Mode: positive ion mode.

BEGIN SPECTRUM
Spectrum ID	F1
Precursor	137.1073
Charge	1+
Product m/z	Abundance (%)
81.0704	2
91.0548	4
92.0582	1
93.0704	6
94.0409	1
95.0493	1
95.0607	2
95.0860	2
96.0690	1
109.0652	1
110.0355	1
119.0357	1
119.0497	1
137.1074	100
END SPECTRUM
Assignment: Assigned ions: 95.0860 C7H11+, 95.0607 C5H7N2+, 93.0704 C7H9+, 91.0548 C7H7+, 81.0704 C6H9+. Composition C8H13N2+; not identified further. (p = 0.95). tR 151 s.

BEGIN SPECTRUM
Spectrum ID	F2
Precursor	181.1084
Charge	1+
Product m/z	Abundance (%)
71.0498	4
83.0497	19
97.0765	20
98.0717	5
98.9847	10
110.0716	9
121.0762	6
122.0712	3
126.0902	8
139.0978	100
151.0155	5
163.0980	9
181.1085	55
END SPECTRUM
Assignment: Assigned ions: 139.0978 C6H11N4+, 110.0716 C5H8N3+, 97.0765 C5H9N2+, 83.0497 C5H7O+. Composition C8H13N4O+; not identified further. (p = 1.00). tR 142 s.

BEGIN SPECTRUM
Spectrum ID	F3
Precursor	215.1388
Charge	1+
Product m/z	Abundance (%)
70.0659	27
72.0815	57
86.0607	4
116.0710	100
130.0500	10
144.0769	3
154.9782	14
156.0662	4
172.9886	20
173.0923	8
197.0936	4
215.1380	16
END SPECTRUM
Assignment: Peaks explained: 116.0710 C5H10NO2+, 72.0815 C4H10N+, 70.0659 C4H8N+. Likely formula C10H18N2O3 ([M+H]+, ion C10H19N2O3+). (p = 0.94). tR 153 s.

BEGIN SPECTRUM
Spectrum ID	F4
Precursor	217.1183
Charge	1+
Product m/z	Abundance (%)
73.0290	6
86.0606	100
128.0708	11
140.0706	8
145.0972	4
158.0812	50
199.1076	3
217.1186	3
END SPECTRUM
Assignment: Fragments: 158.0812 C7H12NO3+, 140.0706 C7H10NO2+, 128.0708 C6H10NO2+, 86.0606 C4H8NO+, 73.0290 C3H5O2+. Likely formula C9H16N2O4 ([M+H]+, ion C9H17N2O4+). Likely class: Carboxylic acids and derivatives. (p = 0.89). tR 141 s.

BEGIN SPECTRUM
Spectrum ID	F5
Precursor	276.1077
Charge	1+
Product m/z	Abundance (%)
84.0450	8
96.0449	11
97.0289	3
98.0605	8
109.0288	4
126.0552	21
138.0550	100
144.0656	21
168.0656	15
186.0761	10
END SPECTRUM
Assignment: Fragments: 144.0656 C6H10NO3+, 138.0550 C7H8NO2+, 126.0552 C6H8NO2+. Composition C11H18NO7+; not identified further. (p = 1.00). tR 146 s.

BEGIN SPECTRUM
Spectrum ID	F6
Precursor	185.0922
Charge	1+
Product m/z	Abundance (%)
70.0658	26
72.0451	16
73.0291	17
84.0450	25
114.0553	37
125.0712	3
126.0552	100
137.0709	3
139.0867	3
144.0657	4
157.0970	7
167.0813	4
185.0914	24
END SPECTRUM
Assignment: Composition C8H13N2O3+; not identified further. (p = 0.99). tR 151 s.

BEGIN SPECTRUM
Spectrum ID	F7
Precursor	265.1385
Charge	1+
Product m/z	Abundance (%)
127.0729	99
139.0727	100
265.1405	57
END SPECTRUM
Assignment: No annotation. tR 148 s.

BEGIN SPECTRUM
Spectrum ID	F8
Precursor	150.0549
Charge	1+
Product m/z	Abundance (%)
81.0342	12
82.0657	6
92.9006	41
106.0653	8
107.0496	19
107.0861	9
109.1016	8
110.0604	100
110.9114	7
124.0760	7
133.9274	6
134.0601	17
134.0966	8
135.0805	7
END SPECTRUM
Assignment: Main product ions: 107.0496 C7H7O+, 106.0653 C7H8N+, 81.0342 C5H5O+. Composition C8H8NO2+; not identified further. (p = 1.00). tR 144 s.

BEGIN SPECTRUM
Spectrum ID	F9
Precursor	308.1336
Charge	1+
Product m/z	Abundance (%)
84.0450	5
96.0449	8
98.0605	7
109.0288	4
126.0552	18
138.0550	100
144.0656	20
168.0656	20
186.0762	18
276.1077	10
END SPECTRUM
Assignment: Fragment formulas: 168.0656 C8H10NO3+, 138.0550 C7H8NO2+. Likely formula C12H21NO8 ([M+H]+, ion C12H22NO8+). (p = 0.99). tR 149 s.
Candidates for C12H21NO8 [M+H]+, with the chance of each: COC1OC(CO)C(O)C(OC(C)C(=O)O)C1NC(C)=O, p=47% | none of these, p=53%

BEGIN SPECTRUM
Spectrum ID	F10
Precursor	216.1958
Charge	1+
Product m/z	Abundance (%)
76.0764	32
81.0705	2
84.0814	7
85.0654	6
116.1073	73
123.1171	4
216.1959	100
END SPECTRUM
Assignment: Assigned ions: 116.1073 C6H14NO+, 84.0814 C5H10N+, 76.0764 C3H10NO+. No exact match. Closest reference: 4-Hydroxy-1-(2-hydroxyethyl)-2,2,6,6-tetramethylpiperidine, CC1(C)CC(O)CC(C)(C)N1CCO ([M+H]+ 202.1802), shifted by +14.0157 (+CH2). 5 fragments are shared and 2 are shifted. Formula C12H25NO2, [M+H]+. Suggests one more CH2 (methylated form or homolog). Treat the relationship as a lead only. tR 153 s.

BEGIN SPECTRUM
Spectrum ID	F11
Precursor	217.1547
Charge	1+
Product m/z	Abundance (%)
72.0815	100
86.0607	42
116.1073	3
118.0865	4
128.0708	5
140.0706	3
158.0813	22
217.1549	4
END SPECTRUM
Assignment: Fragment formulas: 158.0813 C7H12NO3+, 128.0708 C6H10NO2+, 86.0607 C4H8NO+, 72.0815 C4H10N+. Likely formula C10H20N2O3 ([M+H]+, ion C10H21N2O3+). Likely class: Carboxylic acids and derivatives. (p = 0.97). tR 152 s.

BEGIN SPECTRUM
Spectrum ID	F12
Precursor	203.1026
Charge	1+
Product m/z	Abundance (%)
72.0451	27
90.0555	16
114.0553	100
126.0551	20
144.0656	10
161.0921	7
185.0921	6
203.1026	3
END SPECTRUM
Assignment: Fragments: 126.0551 C6H8NO2+, 114.0553 C5H8NO2+, 72.0451 C3H6NO+. Likely formula C8H14N2O4 ([M+H]+, ion C8H15N2O4+). (p = 0.95). tR 155 s.
Candidates for C8H14N2O4 [M+H]+, with the chance of each: 3-(3-acetamidopropanoylamino)propanoic acid, CC(=O)NCCC(=O)NCCC(=O)O, p=48% | none of these, p=52%

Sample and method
Species named by the depositors: Streptomyces
Acquired on: Q Exactive
Extract: methanol
Data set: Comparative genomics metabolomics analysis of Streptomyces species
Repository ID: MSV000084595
